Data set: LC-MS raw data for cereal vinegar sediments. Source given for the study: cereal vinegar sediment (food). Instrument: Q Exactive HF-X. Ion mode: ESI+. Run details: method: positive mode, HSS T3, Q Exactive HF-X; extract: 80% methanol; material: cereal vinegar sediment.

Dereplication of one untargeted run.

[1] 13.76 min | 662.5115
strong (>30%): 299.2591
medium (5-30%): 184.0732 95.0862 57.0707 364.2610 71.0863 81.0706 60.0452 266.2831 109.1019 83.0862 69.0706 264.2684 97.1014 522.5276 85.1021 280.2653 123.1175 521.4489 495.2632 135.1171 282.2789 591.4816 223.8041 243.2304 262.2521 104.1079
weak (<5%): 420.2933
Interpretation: Ion C36H73NO7P+, likely [M+H]+ of C36H72NO7P; structure open. Class: Glycerophospholipids. (p = 0.97).
Peak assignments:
  m/z 57.0707 C4H9+
  m/z 60.0452 C2H6NO+
  m/z 69.0706 C5H9+
  m/z 71.0863 C5H11+
  m/z 81.0706 C6H9+
  m/z 83.0862 C6H11+
  m/z 85.1021 C6H13+
  m/z 95.0862 C7H11+
  m/z 97.1014 C7H13+
  m/z 104.1079 C5H14NO+
  m/z 109.1019 C8H13+
  m/z 123.1175 C9H15+
  m/z 135.1171 C10H15+
  m/z 184.0732 C5H15NO4P+
  m/z 280.2653 C18H34NO+
  m/z 299.2591 C18H35O3+
  m/z 364.2610 C22H36O4+•
  m/z 522.5276 C34H68NO2+

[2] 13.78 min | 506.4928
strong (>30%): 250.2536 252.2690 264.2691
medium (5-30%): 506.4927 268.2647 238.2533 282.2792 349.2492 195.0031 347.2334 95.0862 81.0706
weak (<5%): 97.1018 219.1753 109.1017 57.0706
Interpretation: Lipid: Cer 33:1;O2 (C33H65NO3, [M+H-H2O]+).
Peak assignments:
  m/z 57.0706 C4H9+
  m/z 81.0706 C6H9+
  m/z 95.0862 C7H11+
  m/z 97.1018 C7H13+
  m/z 109.1017 C8H13+
  m/z 219.1753 C15H23O+
  m/z 238.2533 C16H32N+
  m/z 250.2536 C17H32N+
  m/z 252.2690 C17H34N+
  m/z 264.2691 C18H34N+
  m/z 268.2647 C17H34NO+
  m/z 506.4927 C33H64NO2+ (precursor)

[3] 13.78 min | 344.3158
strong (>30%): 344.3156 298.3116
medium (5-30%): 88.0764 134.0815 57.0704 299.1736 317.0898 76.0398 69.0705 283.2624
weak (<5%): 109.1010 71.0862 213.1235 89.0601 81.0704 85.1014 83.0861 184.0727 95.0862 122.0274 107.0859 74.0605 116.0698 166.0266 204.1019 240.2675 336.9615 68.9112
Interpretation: Ion C20H42NO3+, likely [M+H]+ of C20H41NO3; structure open. Class: Carboxylic acids and derivatives. (p = 0.94).
Peak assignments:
  m/z 57.0704 C4H9+
  m/z 69.0705 C5H9+
  m/z 71.0862 C5H11+
  m/z 74.0605 C3H8NO+
  m/z 76.0398 C2H6NO2+
  m/z 81.0704 C6H9+
  m/z 83.0861 C6H11+
  m/z 85.1014 C6H13+
  m/z 88.0764 C4H10NO+
  m/z 95.0862 C7H11+
  m/z 107.0859 C8H11+
  m/z 109.1010 C8H13+
  m/z 134.0815 C5H12NO3+
  m/z 298.3116 C19H40NO+
  m/z 344.3156 C20H42NO3+ (precursor)

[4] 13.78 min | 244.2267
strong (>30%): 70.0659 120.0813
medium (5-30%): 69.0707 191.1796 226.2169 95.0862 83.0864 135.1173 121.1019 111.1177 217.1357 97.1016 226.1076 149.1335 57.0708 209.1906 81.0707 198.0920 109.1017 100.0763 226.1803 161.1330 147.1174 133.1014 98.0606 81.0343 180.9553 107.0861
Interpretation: Composition C14H30NO2+; not identified further. (p = 1.00).
Peak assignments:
  m/z 57.0708 C4H9+
  m/z 69.0707 C5H9+
  m/z 81.0343 C5H5O+
  m/z 81.0707 C6H9+
  m/z 83.0864 C6H11+
  m/z 95.0862 C7H11+
  m/z 97.1016 C7H13+
  m/z 107.0861 C8H11+
  m/z 109.1017 C8H13+
  m/z 111.1177 C8H15+
  m/z 121.1019 C9H13+
  m/z 133.1014 C10H13+
  m/z 149.1335 C11H17+
  m/z 191.1796 C14H23+
  m/z 209.1906 C14H25O+
  m/z 226.2169 C14H28NO+

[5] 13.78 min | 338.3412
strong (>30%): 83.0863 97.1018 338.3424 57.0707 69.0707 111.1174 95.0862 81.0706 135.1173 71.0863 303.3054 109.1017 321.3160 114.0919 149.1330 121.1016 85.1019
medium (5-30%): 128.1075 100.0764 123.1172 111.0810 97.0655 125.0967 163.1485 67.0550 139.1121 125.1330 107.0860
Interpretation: Composition C22H44NO+; not identified further. Class: Fatty Acyls. (p = 1.00).
Peak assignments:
  m/z 57.0707 C4H9+
  m/z 67.0550 C5H7+
  m/z 69.0707 C5H9+
  m/z 71.0863 C5H11+
  m/z 81.0706 C6H9+
  m/z 83.0863 C6H11+
  m/z 85.1019 C6H13+
  m/z 95.0862 C7H11+
  m/z 97.0655 C6H9O+
  m/z 97.1018 C7H13+
  m/z 100.0764 C5H10NO+
  m/z 107.0860 C8H11+
  m/z 109.1017 C8H13+
  m/z 111.0810 C7H11O+
  m/z 111.1174 C8H15+
  m/z 114.0919 C6H12NO+
  m/z 121.1016 C9H13+
  m/z 123.1172 C9H15+
  m/z 125.0967 C8H13O+
  m/z 125.1330 C9H17+
  m/z 128.1075 C7H14NO+
  m/z 135.1173 C10H15+
  m/z 139.1121 C9H15O+
  m/z 149.1330 C11H17+
  m/z 163.1485 C12H19+
  m/z 303.3054 C22H39+
  m/z 321.3160 C22H41O+
  m/z 338.3424 C22H44NO+ (precursor)

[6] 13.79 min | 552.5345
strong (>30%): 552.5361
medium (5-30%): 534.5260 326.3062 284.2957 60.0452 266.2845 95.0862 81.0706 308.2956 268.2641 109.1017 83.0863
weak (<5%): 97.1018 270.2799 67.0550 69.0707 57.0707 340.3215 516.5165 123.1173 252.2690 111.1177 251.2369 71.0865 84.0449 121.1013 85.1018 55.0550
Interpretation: Composition C35H70NO3+; not identified further. (p = 1.00).
Peak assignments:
  m/z 55.0550 C4H7+
  m/z 57.0707 C4H9+
  m/z 60.0452 C2H6NO+
  m/z 67.0550 C5H7+
  m/z 69.0707 C5H9+
  m/z 71.0865 C5H11+
  m/z 81.0706 C6H9+
  m/z 83.0863 C6H11+
  m/z 84.0449 C4H6NO+
  m/z 85.1018 C6H13+
  m/z 95.0862 C7H11+
  m/z 97.1018 C7H13+
  m/z 109.1017 C8H13+
  m/z 111.1177 C8H15+
  m/z 121.1013 C9H13+
  m/z 123.1173 C9H15+
  m/z 252.2690 C17H34N+
  m/z 266.2845 C18H36N+
  m/z 268.2641 C17H34NO+
  m/z 270.2799 C17H36NO+
  m/z 284.2957 C18H38NO+
  m/z 308.2956 C20H38NO+
  m/z 326.3062 C20H40NO2+
  m/z 340.3215 C21H42NO2+
  m/z 516.5165 C35H66NO+
  m/z 534.5260 C35H68NO2+
  m/z 552.5361 C35H70NO3+ (precursor)

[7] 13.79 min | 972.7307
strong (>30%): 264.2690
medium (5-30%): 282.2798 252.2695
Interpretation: Ion C54H102NO13+, likely [M+H]+ of C54H101NO13; structure open. Class: Sphingolipids. (p = 0.96).
Peak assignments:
  m/z 252.2695 C17H34N+
  m/z 264.2690 C18H34N+
  m/z 282.2798 C18H36NO+

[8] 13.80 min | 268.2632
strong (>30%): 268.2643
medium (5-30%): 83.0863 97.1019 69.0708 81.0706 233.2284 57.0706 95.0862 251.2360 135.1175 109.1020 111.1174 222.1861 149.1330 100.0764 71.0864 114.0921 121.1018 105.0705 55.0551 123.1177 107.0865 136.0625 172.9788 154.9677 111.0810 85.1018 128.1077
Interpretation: Composition C17H34NO+; not identified further. Class: Fatty Acyls. (p = 1.00).
Peak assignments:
  m/z 55.0551 C4H7+
  m/z 57.0706 C4H9+
  m/z 69.0708 C5H9+
  m/z 71.0864 C5H11+
  m/z 81.0706 C6H9+
  m/z 83.0863 C6H11+
  m/z 85.1018 C6H13+
  m/z 95.0862 C7H11+
  m/z 97.1019 C7H13+
  m/z 100.0764 C5H10NO+
  m/z 105.0705 C8H9+
  m/z 107.0865 C8H11+
  m/z 109.1020 C8H13+
  m/z 111.0810 C7H11O+
  m/z 111.1174 C8H15+
  m/z 114.0921 C6H12NO+
  m/z 121.1018 C9H13+
  m/z 123.1177 C9H15+
  m/z 128.1077 C7H14NO+
  m/z 135.1175 C10H15+
  m/z 233.2284 C17H29+
  m/z 268.2643 C17H34NO+ (precursor)

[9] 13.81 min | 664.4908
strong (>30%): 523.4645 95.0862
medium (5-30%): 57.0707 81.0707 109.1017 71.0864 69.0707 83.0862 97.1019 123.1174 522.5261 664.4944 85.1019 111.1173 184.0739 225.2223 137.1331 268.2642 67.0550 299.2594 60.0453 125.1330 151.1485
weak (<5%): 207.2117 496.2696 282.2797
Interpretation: Composition C35H71NO8P+; not identified further. Class: Glycerophospholipids. (p = 1.00).
Peak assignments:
  m/z 57.0707 C4H9+
  m/z 60.0453 C2H6NO+
  m/z 67.0550 C5H7+
  m/z 69.0707 C5H9+
  m/z 71.0864 C5H11+
  m/z 81.0707 C6H9+
  m/z 83.0862 C6H11+
  m/z 85.1019 C6H13+
  m/z 95.0862 C7H11+
  m/z 97.1019 C7H13+
  m/z 109.1017 C8H13+
  m/z 111.1173 C8H15+
  m/z 123.1174 C9H15+
  m/z 125.1330 C9H17+
  m/z 137.1331 C10H17+
  m/z 151.1485 C11H19+
  m/z 184.0739 C5H15NO4P+
  m/z 207.2117 C15H27+
  m/z 225.2223 C15H29O+
  m/z 268.2642 C17H34NO+
  m/z 282.2797 C18H36NO+
  m/z 299.2594 C18H35O3+
  m/z 522.5261 C34H68NO2+
  m/z 664.4944 C35H71NO8P+ (precursor)

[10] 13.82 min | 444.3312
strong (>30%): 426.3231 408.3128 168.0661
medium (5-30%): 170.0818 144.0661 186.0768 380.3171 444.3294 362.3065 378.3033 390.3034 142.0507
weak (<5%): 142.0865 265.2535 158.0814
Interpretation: Composition C24H46NO6+; not identified further. (p = 0.98).
Peak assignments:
  m/z 142.0507 C6H8NO3+
  m/z 142.0865 C7H12NO2+
  m/z 144.0661 C6H10NO3+
  m/z 158.0814 C7H12NO3+
  m/z 168.0661 C8H10NO3+
  m/z 170.0818 C8H12NO3+
  m/z 186.0768 C8H12NO4+
  m/z 265.2535 C18H33O+
  m/z 362.3065 C23H40NO2+
  m/z 378.3033 C23H40NO3+
  m/z 380.3171 C23H42NO3+
  m/z 390.3034 C24H40NO3+
  m/z 408.3128 C24H42NO4+
  m/z 426.3231 C24H44NO5+
  m/z 444.3294 C24H46NO6+ (precursor)

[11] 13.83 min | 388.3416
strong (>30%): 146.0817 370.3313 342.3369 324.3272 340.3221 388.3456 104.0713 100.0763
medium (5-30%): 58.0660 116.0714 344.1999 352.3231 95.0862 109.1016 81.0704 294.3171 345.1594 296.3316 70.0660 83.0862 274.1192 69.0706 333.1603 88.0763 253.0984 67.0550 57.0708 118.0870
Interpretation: Ion C22H46NO4+, likely [M+H]+ of C22H45NO4; structure open. Class: Carboxylic acids and derivatives. (p = 0.99).
Peak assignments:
  m/z 57.0708 C4H9+
  m/z 58.0660 C3H8N+
  m/z 67.0550 C5H7+
  m/z 69.0706 C5H9+
  m/z 70.0660 C4H8N+
  m/z 81.0704 C6H9+
  m/z 83.0862 C6H11+
  m/z 88.0763 C4H10NO+
  m/z 95.0862 C7H11+
  m/z 100.0763 C5H10NO+
  m/z 104.0713 C4H10NO2+
  m/z 109.1016 C8H13+
  m/z 116.0714 C5H10NO2+
  m/z 118.0870 C5H12NO2+
  m/z 146.0817 C6H12NO3+
  m/z 294.3171 C20H40N+
  m/z 296.3316 C20H42N+
  m/z 324.3272 C21H42NO+
  m/z 340.3221 C21H42NO2+
  m/z 342.3369 C21H44NO2+
  m/z 352.3231 C22H42NO2+
  m/z 388.3456 C22H46NO4+ (precursor)

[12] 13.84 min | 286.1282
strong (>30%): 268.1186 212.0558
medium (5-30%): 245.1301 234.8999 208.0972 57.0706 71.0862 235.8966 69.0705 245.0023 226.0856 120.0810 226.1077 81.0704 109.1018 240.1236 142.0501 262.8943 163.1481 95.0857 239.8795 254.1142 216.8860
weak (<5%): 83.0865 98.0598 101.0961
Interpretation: Formula only (level 4): C13H19NO6, [M+H]+.
Peak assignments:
  m/z 57.0706 C4H9+
  m/z 69.0705 C5H9+
  m/z 71.0862 C5H11+
  m/z 81.0704 C6H9+
  m/z 83.0865 C6H11+
  m/z 95.0857 C7H11+
  m/z 98.0598 C5H8NO+
  m/z 101.0961 C6H13O+
  m/z 109.1018 C8H13+
  m/z 120.0810 C8H10N+
  m/z 142.0501 C6H8NO3+
  m/z 208.0972 C11H14NO3+
  m/z 212.0558 C9H10NO5+
  m/z 226.1077 C11H16NO4+
  m/z 240.1236 C12H18NO4+
  m/z 268.1186 C13H18NO5+

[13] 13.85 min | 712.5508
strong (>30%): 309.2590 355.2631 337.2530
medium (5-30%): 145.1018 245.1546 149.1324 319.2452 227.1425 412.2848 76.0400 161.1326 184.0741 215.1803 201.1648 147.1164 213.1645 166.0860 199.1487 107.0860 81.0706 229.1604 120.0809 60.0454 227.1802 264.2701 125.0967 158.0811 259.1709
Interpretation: Ion C44H74NO6+, likely [M+H]+ of C44H73NO6; structure open. Class: Steroids and steroid derivatives. (p = 0.91).
Peak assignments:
  m/z 60.0454 C2H6NO+
  m/z 76.0400 C2H6NO2+
  m/z 81.0706 C6H9+
  m/z 107.0860 C8H11+
  m/z 120.0809 C8H10N+
  m/z 125.0967 C8H13O+
  m/z 145.1018 C11H13+
  m/z 149.1324 C11H17+
  m/z 158.0811 C7H12NO3+
  m/z 161.1326 C12H17+
  m/z 166.0860 C9H12NO2+
  m/z 184.0741 C9H12O4+•
  m/z 199.1487 C15H19+
  m/z 201.1648 C15H21+
  m/z 213.1645 C16H21+
  m/z 215.1803 C16H23+
  m/z 227.1802 C17H23+
  m/z 229.1604 C16H21O+
  m/z 245.1546 C16H21O2+
  m/z 259.1709 C17H23O2+
  m/z 264.2701 C18H34N+
  m/z 309.2590 C23H33+
  m/z 337.2530 C24H33O+
  m/z 412.2848 C23H40O6+•
Structure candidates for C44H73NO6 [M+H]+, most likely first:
  CCCCCCCCC=CCCCCCCCC(=O)OC1CCC2(C)C(CCC3C2CC(=O)C2(C)C(C(C)CCC(=O)NCC(=O)O)CCC32)C1 (in silico) 0.19
  other 0.81

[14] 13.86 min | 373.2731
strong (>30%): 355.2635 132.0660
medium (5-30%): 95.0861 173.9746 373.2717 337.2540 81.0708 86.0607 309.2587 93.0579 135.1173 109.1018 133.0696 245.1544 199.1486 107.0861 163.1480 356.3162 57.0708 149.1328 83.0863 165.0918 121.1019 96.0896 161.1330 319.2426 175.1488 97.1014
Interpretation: Composition C24H37O3+; not identified further. (p = 0.99).
Peak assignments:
  m/z 57.0708 C4H9+
  m/z 81.0708 C6H9+
  m/z 83.0863 C6H11+
  m/z 95.0861 C7H11+
  m/z 97.1014 C7H13+
  m/z 107.0861 C8H11+
  m/z 109.1018 C8H13+
  m/z 121.1019 C9H13+
  m/z 135.1173 C10H15+
  m/z 149.1328 C11H17+
  m/z 161.1330 C12H17+
  m/z 163.1480 C12H19+
  m/z 165.0918 C10H13O2+
  m/z 175.1488 C13H19+
  m/z 199.1486 C15H19+
  m/z 245.1544 C16H21O2+
  m/z 309.2587 C23H33+
  m/z 319.2426 C24H31+
  m/z 337.2540 C24H33O+
  m/z 355.2635 C24H35O2+
  m/z 373.2717 C24H37O3+ (precursor)

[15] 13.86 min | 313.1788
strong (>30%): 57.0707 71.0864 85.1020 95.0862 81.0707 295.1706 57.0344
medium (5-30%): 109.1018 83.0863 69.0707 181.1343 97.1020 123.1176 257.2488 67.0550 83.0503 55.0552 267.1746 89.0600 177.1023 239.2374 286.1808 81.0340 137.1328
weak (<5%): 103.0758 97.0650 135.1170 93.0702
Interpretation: The ion is best explained as C20H25O3+.
Peak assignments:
  m/z 55.0552 C4H7+
  m/z 57.0344 C3H5O+
  m/z 57.0707 C4H9+
  m/z 67.0550 C5H7+
  m/z 69.0707 C5H9+
  m/z 71.0864 C5H11+
  m/z 81.0340 C5H5O+
  m/z 81.0707 C6H9+
  m/z 83.0503 C5H7O+
  m/z 83.0863 C6H11+
  m/z 85.1020 C6H13+
  m/z 93.0702 C7H9+
  m/z 95.0862 C7H11+
  m/z 97.0650 C6H9O+
  m/z 97.1020 C7H13+
  m/z 103.0758 C5H11O2+
  m/z 109.1018 C8H13+
  m/z 123.1176 C9H15+
  m/z 135.1170 C10H15+
  m/z 137.1328 C10H17+
  m/z 267.1746 C19H23O+
  m/z 295.1706 C20H23O2+

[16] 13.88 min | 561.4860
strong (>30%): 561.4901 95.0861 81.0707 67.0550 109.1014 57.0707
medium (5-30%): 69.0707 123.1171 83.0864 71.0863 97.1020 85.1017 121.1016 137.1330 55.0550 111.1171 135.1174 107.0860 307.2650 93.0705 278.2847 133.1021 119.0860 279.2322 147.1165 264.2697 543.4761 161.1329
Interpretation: Composition C36H65O4+; not identified further. (p = 1.00).
Peak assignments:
  m/z 55.0550 C4H7+
  m/z 57.0707 C4H9+
  m/z 67.0550 C5H7+
  m/z 69.0707 C5H9+
  m/z 71.0863 C5H11+
  m/z 81.0707 C6H9+
  m/z 83.0864 C6H11+
  m/z 85.1017 C6H13+
  m/z 93.0705 C7H9+
  m/z 95.0861 C7H11+
  m/z 97.1020 C7H13+
  m/z 107.0860 C8H11+
  m/z 109.1014 C8H13+
  m/z 111.1171 C8H15+
  m/z 119.0860 C9H11+
  m/z 121.1016 C9H13+
  m/z 123.1171 C9H15+
  m/z 133.1021 C10H13+
  m/z 135.1174 C10H15+
  m/z 137.1330 C10H17+
  m/z 147.1165 C11H15+
  m/z 161.1329 C12H17+
  m/z 279.2322 C18H31O2+
  m/z 307.2650 C20H35O2+
  m/z 561.4901 C36H65O4+ (precursor)

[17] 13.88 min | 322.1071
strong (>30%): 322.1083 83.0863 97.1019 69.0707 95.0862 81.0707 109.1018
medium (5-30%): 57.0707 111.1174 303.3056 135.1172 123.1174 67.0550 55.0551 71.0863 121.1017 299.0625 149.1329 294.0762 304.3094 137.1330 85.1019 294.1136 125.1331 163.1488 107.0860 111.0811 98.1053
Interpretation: Formula only (level 4): ion C19H16NO4+; adduct uncertain.
Peak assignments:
  m/z 55.0551 C4H7+
  m/z 67.0550 C5H7+
  m/z 69.0707 C5H9+
  m/z 81.0707 C6H9+
  m/z 294.1136 C18H16NO3+
  m/z 322.1083 C19H16NO4+ (precursor)

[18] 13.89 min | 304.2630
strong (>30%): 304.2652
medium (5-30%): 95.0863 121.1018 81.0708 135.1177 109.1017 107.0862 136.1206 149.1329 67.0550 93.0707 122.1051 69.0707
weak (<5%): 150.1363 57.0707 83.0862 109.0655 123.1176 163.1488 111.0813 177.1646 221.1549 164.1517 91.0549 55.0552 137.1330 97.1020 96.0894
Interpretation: Composition C20H34NO+; not identified further. (p = 0.99).
Peak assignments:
  m/z 55.0552 C4H7+
  m/z 57.0707 C4H9+
  m/z 67.0550 C5H7+
  m/z 69.0707 C5H9+
  m/z 81.0708 C6H9+
  m/z 83.0862 C6H11+
  m/z 91.0549 C7H7+
  m/z 93.0707 C7H9+
  m/z 95.0863 C7H11+
  m/z 97.1020 C7H13+
  m/z 107.0862 C8H11+
  m/z 109.0655 C7H9O+
  m/z 109.1017 C8H13+
  m/z 111.0813 C7H11O+
  m/z 121.1018 C9H13+
  m/z 123.1176 C9H15+
  m/z 135.1177 C10H15+
  m/z 137.1330 C10H17+
  m/z 149.1329 C11H17+
  m/z 163.1488 C12H19+
  m/z 177.1646 C13H21+
  m/z 304.2652 C20H34NO+ (precursor)

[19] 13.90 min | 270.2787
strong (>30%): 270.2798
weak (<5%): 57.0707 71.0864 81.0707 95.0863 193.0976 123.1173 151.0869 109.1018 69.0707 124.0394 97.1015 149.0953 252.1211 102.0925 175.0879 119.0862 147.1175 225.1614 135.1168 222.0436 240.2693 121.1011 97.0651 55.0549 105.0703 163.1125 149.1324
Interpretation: Composition C17H36NO+; not identified further. (p = 0.98).
Peak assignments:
  m/z 55.0549 C4H7+
  m/z 57.0707 C4H9+
  m/z 69.0707 C5H9+
  m/z 71.0864 C5H11+
  m/z 81.0707 C6H9+
  m/z 95.0863 C7H11+
  m/z 97.0651 C6H9O+
  m/z 97.1015 C7H13+
  m/z 102.0925 C5H12NO+
  m/z 109.1018 C8H13+
  m/z 121.1011 C9H13+
  m/z 123.1173 C9H15+
  m/z 135.1168 C10H15+
  m/z 240.2693 C16H34N+
  m/z 270.2798 C17H36NO+ (precursor)

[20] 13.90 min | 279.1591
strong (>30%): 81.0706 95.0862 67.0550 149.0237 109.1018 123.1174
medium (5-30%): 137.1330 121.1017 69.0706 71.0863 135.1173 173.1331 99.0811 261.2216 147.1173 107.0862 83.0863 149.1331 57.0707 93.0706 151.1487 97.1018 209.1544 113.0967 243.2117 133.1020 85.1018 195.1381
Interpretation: Ion C16H23O4+, likely [M+H]+ of C16H22O4; structure open. (p = 0.99).
Peak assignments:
  m/z 57.0707 C4H9+
  m/z 67.0550 C5H7+
  m/z 69.0706 C5H9+
  m/z 71.0863 C5H11+
  m/z 81.0706 C6H9+
  m/z 83.0863 C6H11+
  m/z 85.1018 C6H13+
  m/z 93.0706 C7H9+
  m/z 95.0862 C7H11+
  m/z 97.1018 C7H13+
  m/z 99.0811 C6H11O+
  m/z 107.0862 C8H11+
  m/z 109.1018 C8H13+
  m/z 113.0967 C7H13O+
  m/z 121.1017 C9H13+
  m/z 123.1174 C9H15+
  m/z 133.1020 C10H13+
  m/z 135.1173 C10H15+
  m/z 137.1330 C10H17+
  m/z 147.1173 C11H15+
  m/z 149.0237 C8H5O3+
  m/z 149.1331 C11H17+
  m/z 151.1487 C11H19+
  m/z 173.1331 C13H17+
  m/z 195.1381 C12H19O2+
  m/z 209.1544 C13H21O2+

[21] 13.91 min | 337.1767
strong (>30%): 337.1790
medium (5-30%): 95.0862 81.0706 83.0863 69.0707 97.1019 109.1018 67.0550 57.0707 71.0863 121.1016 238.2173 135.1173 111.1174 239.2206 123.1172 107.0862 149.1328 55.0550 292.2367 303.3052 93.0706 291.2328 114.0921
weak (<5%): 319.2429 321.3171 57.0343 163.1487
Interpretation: Ion C20H26NaO3+, likely [M+Na]+ of C20H26O3; structure open. (p = 0.93).
Peak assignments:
  m/z 55.0550 C4H7+
  m/z 57.0343 C3H5O+
  m/z 57.0707 C4H9+
  m/z 67.0550 C5H7+
  m/z 69.0707 C5H9+
  m/z 71.0863 C5H11+
  m/z 81.0706 C6H9+
  m/z 83.0863 C6H11+
  m/z 93.0706 C7H9+
  m/z 95.0862 C7H11+
  m/z 97.1019 C7H13+
  m/z 107.0862 C8H11+
  m/z 109.1018 C8H13+
  m/z 111.1174 C8H15+
  m/z 121.1016 C9H13+
  m/z 123.1172 C9H15+
  m/z 135.1173 C10H15+
  m/z 149.1328 C11H17+
  m/z 163.1487 C12H19+
  m/z 337.1790 C20H26NaO3+ (precursor)

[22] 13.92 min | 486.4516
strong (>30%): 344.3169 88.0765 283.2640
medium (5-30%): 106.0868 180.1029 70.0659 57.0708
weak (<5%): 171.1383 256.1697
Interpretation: Tentative composition C29H60NO4+. (p = 0.51).
Peak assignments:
  m/z 57.0708 C4H9+
  m/z 70.0659 C4H8N+
  m/z 88.0765 C4H10NO+
  m/z 106.0868 C4H12NO2+
  m/z 171.1383 C10H19O2+
  m/z 283.2640 C18H35O2+
  m/z 344.3169 C20H42NO3+
